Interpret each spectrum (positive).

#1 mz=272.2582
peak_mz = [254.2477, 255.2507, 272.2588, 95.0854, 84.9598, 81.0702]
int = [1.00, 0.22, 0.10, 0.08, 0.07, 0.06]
assignment = ["C16H32NO+ loss of H2O", "", "C16H34NO2+ precursor", "C7H11+", "", "C6H9+"]
Identity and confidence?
Ion C16H34NO2+, likely [M+H]+ of C16H33NO2; structure open. Confidence 0.88. tR 3.2 min.

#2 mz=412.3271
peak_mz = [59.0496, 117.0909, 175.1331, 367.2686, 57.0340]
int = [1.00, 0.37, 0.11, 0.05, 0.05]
assignment = ["C3H7O+", "C6H13O2+", "C9H19O3+", "C18H39O7+ loss of C2H7N", "C3H5O+"]
What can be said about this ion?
Ion C20H46NO7+, likely [M+NH4]+ of C20H42O7; structure open. Class: Organooxygen compounds. Confidence 0.97. tR 3.3 min.
Candidates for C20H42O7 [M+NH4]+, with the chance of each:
- CCOC(C)COC(C)COC(C)COC(C)COC(C)COC(C)CO, p=24%
- CCOCC(C)OCC(C)OCC(C)OCC(C)OCC(C)OCC(C)O, p=20%
- not listed, p=56%

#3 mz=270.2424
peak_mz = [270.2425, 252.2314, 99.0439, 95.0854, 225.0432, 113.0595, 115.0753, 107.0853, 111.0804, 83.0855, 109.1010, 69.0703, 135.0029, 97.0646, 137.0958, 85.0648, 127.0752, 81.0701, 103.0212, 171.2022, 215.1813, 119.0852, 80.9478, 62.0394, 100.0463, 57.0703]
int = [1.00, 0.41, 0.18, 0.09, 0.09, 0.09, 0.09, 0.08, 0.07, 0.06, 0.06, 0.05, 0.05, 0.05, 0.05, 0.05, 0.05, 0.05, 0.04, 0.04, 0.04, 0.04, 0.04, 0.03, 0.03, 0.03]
assignment = ["C16H32NO2+ precursor", "C16H30NO+ loss of H2O", "C5H7O2+", "C7H11+", "", "C6H9O2+", "C6H11O2+", "C8H11+", "C7H11O+", "C6H11+", "C8H13+", "C5H9+", "", "C6H9O+", "C9H13O+", "C5H9O+", "C7H11O2+", "C6H9+", "", "", "", "C9H11+", "", "", "", "C4H9+"]
Annotation?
Composition C16H32NO2+; not identified further. Confidence 0.98. tR 3.3 min.

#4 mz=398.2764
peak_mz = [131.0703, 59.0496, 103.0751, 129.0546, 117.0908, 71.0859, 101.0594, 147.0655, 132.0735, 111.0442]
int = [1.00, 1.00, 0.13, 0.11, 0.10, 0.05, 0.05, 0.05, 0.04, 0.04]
assignment = ["C6H11O3+", "C3H7O+", "C5H11O2+", "C6H9O3+", "C6H13O2+", "C5H11+", "C5H9O2+", "C6H11O4+", "", "C6H7O2+"]
Annotation?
Ion C18H40NO8+, likely [M+NH4]+ of C18H36O8; structure open. Class: Organooxygen compounds. Confidence 0.97. tR 3.3 min.
Candidates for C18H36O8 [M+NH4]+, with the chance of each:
- CC(O)COC(C)COC(C)COC(C)COC(C)COC(C)C(=O)O (in silico), p=20%
- CC(O)COC(C)COC(C)COC(C)C(=O)OC(C)COC(C)CO, p=3%
- not listed, p=77%

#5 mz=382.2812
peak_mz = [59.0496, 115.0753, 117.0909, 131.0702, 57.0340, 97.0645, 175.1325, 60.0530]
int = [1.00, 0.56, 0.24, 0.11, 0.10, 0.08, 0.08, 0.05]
assignment = ["C3H7O+", "C6H11O2+", "C6H13O2+", "C6H11O3+", "C3H5O+", "C6H9O+", "C9H19O3+", ""]
What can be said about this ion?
Ion C18H40NO7+, likely [M+NH4]+ of C18H36O7; structure open. Class: Organooxygen compounds. Confidence 0.98. tR 3.4 min.

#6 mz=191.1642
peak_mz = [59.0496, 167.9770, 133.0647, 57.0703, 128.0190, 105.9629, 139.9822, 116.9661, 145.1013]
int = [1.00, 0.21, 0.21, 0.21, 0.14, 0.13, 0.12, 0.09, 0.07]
assignment = ["C3H7O+", "", "", "C4H9+", "", "", "", "", ""]
Annotation?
Ion C10H23O3+, likely [M+H]+ of C10H22O3; structure open. Class: Organooxygen compounds. Confidence 0.98. tR 3.4 min.
Candidates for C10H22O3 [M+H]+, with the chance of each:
- 1-(1-butoxypropan-2-yloxy)propan-2-ol, CCCCOCC(C)OCC(C)O, p=21%
- 3-(3-butoxypropoxy)propan-1-ol, CCCCOCCCOCCCO (in silico), p=5%
- 2-(2-butoxypropoxy)propan-1-ol, CCCCOC(C)COC(C)CO, p=4%
- not listed, p=70%

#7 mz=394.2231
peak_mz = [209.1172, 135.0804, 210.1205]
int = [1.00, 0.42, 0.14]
assignment = ["C12H17O3+ (piece *C(C)(C)c1ccc(OCC(O)CO)cc1)", "C9H11O+", ""]
What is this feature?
Best structure, with high confidence: Bisphenol A bis(2,3-dihydroxypropyl) ether, CC(C)(c1ccc(OCC(O)CO)cc1)c1ccc(OCC(O)CO)cc1 (C21H28O6, [M+NH4]+). Class: Benzene and substituted derivatives. Confidence 0.90. tR 3.4 min.
Candidates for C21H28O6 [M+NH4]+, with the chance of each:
- Bisphenol A bis(2,3-dihydroxypropyl) ether, CC(C)(c1ccc(OCC(O)CO)cc1)c1ccc(OCC(O)CO)cc1, p=90%
- not listed, p=10%

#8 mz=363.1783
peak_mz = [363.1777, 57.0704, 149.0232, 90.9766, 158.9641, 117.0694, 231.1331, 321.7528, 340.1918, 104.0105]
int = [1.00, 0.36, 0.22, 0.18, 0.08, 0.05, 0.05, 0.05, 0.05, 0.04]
assignment = ["C18H28NaO6+ precursor", "C4H9+", "C8H5O3+", "", "", "C9H9+", "", "", "", ""]
What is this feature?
Ion C18H28NaO6+, likely [M+Na]+ of C18H28O6; structure open. Class: Benzene and substituted derivatives. Another ion of the same compound would help confirm this. Confidence 0.93. tR 3.6 min.

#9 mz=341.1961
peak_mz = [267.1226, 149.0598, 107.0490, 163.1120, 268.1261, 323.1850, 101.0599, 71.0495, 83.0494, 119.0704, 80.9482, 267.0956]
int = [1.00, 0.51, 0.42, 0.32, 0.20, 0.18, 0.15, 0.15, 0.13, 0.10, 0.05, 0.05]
assignment = ["C14H19O5+ loss of C4H10O", "C9H9O2+", "C7H7O+", "C11H15O+", "", "C18H27O5+ loss of H2O", "C5H9O2+", "C4H7O+", "C5H7O+", "C5H11O3+", "", ""]
Identity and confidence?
Composition C18H29O6+; not identified further. Class: Benzene and substituted derivatives. Confidence 1.00. tR 3.6 min.

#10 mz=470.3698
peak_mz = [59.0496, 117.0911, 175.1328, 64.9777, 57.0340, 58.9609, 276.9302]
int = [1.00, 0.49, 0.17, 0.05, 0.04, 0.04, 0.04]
assignment = ["C3H7O+", "C6H13O2+", "C9H19O3+", "", "C3H5O+", "", ""]
Annotation?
Ion C23H52NO8+, likely [M+NH4]+ of C23H48O8; structure open. Class: Organooxygen compounds. Confidence 0.96. tR 3.6 min.
Candidates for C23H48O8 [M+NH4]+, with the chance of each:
- CCOCC(C)OCC(C)OCC(C)OCC(C)OCC(C)OCC(C)OCC(C)O, p=19%
- CCOC(C)COC(C)COC(C)COC(C)COC(C)COC(C)COC(C)CO, p=18%
- not listed, p=63%

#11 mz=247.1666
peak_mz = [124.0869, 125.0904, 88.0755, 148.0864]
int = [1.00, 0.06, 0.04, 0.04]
assignment = ["C6H10N3+", "", "", "C8H10N3+ loss of C4H9N3"]
Annotation?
Composition C12H19N6+; not identified further. Confidence 0.97. tR 3.7 min.

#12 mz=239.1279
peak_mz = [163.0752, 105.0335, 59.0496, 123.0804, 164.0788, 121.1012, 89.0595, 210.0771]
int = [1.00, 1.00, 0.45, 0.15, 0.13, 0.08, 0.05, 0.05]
assignment = ["C10H11O2+ loss of C3H8O2", "C7H5O+", "C3H7O+", "C8H11O+", "", "C9H13+", "C4H9O2+", ""]
Identity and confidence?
Ion C13H19O4+, likely [M+H]+ of C13H18O4; structure open. Confidence 0.97. tR 3.7 min.
Candidates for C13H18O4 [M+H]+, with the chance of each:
- 2-[2-(2-methoxyethoxy)ethoxy]-1-phenylethanone, COCCOCCOCC(=O)c1ccccc1, p=14%
- 1-(2-hydroxypropoxy)propan-2-yl benzoate, CC(O)COCC(C)OC(=O)c1ccccc1, p=9%
- not listed, p=77%

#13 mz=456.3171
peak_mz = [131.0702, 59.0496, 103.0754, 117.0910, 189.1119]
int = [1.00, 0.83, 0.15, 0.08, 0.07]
assignment = ["C6H11O3+", "C3H7O+", "C5H11O2+", "C6H13O2+", "C9H17O4+"]
Best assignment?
Ion C21H46NO9+, likely [M+NH4]+ of C21H42O9; structure open. Class: Organooxygen compounds. Confidence 0.99. tR 3.7 min.
Candidates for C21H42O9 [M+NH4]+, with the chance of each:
- CC(O)COC(C)COC(C)COC(C)COC(C)COC(C)COC(C)C(=O)O (in silico), p=15%
- CC(O)COC(C)COC(C)COC(C)COC(C)COC(C)COCCC(=O)O, p=5%
- not listed, p=80%

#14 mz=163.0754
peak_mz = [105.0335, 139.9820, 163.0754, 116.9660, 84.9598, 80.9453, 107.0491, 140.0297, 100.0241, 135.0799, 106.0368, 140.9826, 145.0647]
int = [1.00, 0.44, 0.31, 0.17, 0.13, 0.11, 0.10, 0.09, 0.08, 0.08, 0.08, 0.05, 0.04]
assignment = ["C7H5O+ loss of C3H6O", "", "C10H11O2+ precursor", "", "", "", "C7H7O+ loss of C3H4O", "", "", "C9H11O+ loss of CO", "", "", "C10H9O+ loss of H2O"]
Annotation?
Composition C10H11O2+; not identified further. Possibly formed in the source. Confidence 1.00. tR 3.7 min.

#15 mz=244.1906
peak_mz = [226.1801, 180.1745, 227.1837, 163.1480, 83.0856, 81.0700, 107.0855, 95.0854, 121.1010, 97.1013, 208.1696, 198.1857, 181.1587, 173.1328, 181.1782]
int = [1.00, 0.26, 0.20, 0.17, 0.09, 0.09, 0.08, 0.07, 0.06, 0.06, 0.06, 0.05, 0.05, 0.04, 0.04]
assignment = ["C13H24NO2+ loss of H2O", "C12H22N+ loss of CH2O2 + H2O", "", "C12H19+ loss of CH7NO3", "C6H11+", "C6H9+", "C8H11+", "C7H11+", "C9H13+", "C7H13+", "C13H22NO+ loss of 2 H2O", "C12H24NO+ loss of CH2O2", "C12H21O+ loss of CH5NO2", "C13H17+ loss of H9NO3", ""]
What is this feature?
Ion C13H26NO3+, likely [M+H]+ of C13H25NO3; structure open. Class: Fatty Acyls. Confidence 0.98. tR 3.7 min.
Candidates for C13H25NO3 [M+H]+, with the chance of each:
- 13-amino-13-oxotridecanoic acid, NC(=O)CCCCCCCCCCCC(=O)O (in silico), p=21%
- not listed, p=79%

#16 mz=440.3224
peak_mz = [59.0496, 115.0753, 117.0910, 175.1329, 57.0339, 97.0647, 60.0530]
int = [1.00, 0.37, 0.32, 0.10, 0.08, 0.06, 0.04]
assignment = ["C3H7O+", "C6H11O2+", "C6H13O2+", "C9H19O3+", "C3H5O+", "C6H9O+", ""]
What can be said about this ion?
Ion C21H46NO8+, likely [M+NH4]+ of C21H42O8; structure open. Class: Organooxygen compounds. Confidence 0.99. tR 3.7 min.
Candidates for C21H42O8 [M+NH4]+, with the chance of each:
- CC(O)COC(C)COC(C)COC(C)COC(C)COC(C)COCC1CO1 (in silico), p=10%
- CC(=O)COC(C)COC(C)COC(C)COC(C)COC(C)COC(C)CO (in silico), p=3%
- not listed, p=87%

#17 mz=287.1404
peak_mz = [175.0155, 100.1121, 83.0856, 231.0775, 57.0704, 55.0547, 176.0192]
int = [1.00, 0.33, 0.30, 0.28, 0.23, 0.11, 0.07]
assignment = ["C6H8O4P+", "", "C6H11+", "C10H16O4P+ loss of C4H8", "C4H9+", "C4H7+", ""]
Which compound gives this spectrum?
Ion C14H24O4P+, likely [M+H]+ of C14H23O4P; structure open. Confidence 0.94. tR 3.9 min.
Candidates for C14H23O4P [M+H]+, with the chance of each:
- (2,4-ditert-butylphenyl) dihydrogen phosphate, CC(C)(C)c1ccc(OP(=O)(O)O)c(C(C)(C)C)c1, p=30%
- (3,5-ditert-butylphenyl) dihydrogen phosphate, CC(C)(C)c1cc(OP(=O)(O)O)cc(C(C)(C)C)c1, p=20%
- not listed, p=50%

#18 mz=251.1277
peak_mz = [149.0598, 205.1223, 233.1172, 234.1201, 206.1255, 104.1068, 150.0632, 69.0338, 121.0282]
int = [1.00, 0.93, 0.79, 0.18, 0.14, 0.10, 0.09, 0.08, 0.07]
assignment = ["C9H9O2+", "C13H17O2+ loss of CH2O2", "C14H17O3+ loss of H2O", "", "", "", "", "C4H5O+", "C7H5O2+"]
Which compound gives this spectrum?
Ion C14H19O4+, likely [M+H]+ of C14H18O4; structure open. Class: Organooxygen compounds. Confidence 0.98. tR 3.9 min.
Candidates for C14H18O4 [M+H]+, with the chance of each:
- 5-(4-ethoxyphenyl)-3-methyl-5-oxopentanoic acid, CCOc1ccc(C(=O)CC(C)CC(=O)O)cc1, p=22%
- 6-(4-ethoxyphenyl)-6-oxohexanoic acid, CCOc1ccc(C(=O)CCCCC(=O)O)cc1, p=17%
- not listed, p=61%

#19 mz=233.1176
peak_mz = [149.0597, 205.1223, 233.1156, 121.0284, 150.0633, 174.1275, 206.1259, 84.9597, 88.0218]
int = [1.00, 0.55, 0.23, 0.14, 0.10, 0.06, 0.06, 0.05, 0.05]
assignment = ["C9H9O2+ loss of C5H8O", "C13H17O2+ loss of CO", "C14H17O3+ precursor", "C7H5O2+", "", "", "", "", ""]
Annotation?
Composition C14H17O3+; not identified further. Class: Organooxygen compounds. Confidence 1.00. tR 3.9 min.

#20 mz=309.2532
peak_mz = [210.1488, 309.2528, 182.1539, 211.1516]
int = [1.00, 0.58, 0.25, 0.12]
assignment = ["C12H20NO2+ loss of C6H13N", "C18H33N2O2+ precursor", "C11H20NO+", ""]
Best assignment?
Ion C18H33N2O2+, likely [M+H]+ of C18H32N2O2; structure open. Confidence 0.93. tR 4.0 min.

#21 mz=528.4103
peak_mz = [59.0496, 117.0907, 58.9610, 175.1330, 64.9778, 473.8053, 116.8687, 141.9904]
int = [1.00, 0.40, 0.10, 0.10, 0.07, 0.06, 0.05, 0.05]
assignment = ["C3H7O+", "C6H13O2+", "", "C9H19O3+", "", "", "", ""]
Which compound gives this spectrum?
Ion C26H58NO9+, likely [M+NH4]+ of C26H54O9; structure open. Class: Organooxygen compounds. Confidence 0.93. tR 4.0 min.
Candidates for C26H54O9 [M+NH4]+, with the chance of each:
- CCOC(C)COC(C)COC(C)COC(C)COC(C)COC(C)COC(C)COC(C)CO, p=35%
- CCOCC(C)OCC(C)OCC(C)OCC(C)OCC(C)OCC(C)OCC(C)OCC(C)O, p=19%
- not listed, p=46%

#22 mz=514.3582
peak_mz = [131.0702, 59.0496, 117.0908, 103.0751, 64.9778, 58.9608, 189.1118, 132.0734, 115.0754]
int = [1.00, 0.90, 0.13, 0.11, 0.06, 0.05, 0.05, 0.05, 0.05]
assignment = ["C6H11O3+", "C3H7O+", "C6H13O2+", "C5H11O2+", "", "", "C9H17O4+", "", "C6H11O2+"]
Identity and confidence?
Ion C24H52NO10+, likely [M+NH4]+ of C24H48O10; structure open. Confidence 0.97. tR 4.0 min.
Candidates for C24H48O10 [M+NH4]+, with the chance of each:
- CC(O)COC(C)COC(C)COC(C)COC(C)COC(C)COC(C)COC(C)C(=O)O (in silico), p=16%
- CC(O)COC(C)COC(C)COC(C)C(=O)OC(C)COC(C)COC(C)COC(C)CO, p=8%
- CC(O)COC(C)COC(C)COC(C)COC(C)COC(C)COC(C)COCCC(=O)O, p=4%
- not listed, p=72%

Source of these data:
Acquired on: Q Exactive
Run type: blank
Study: ONR MouseStudy
Accession: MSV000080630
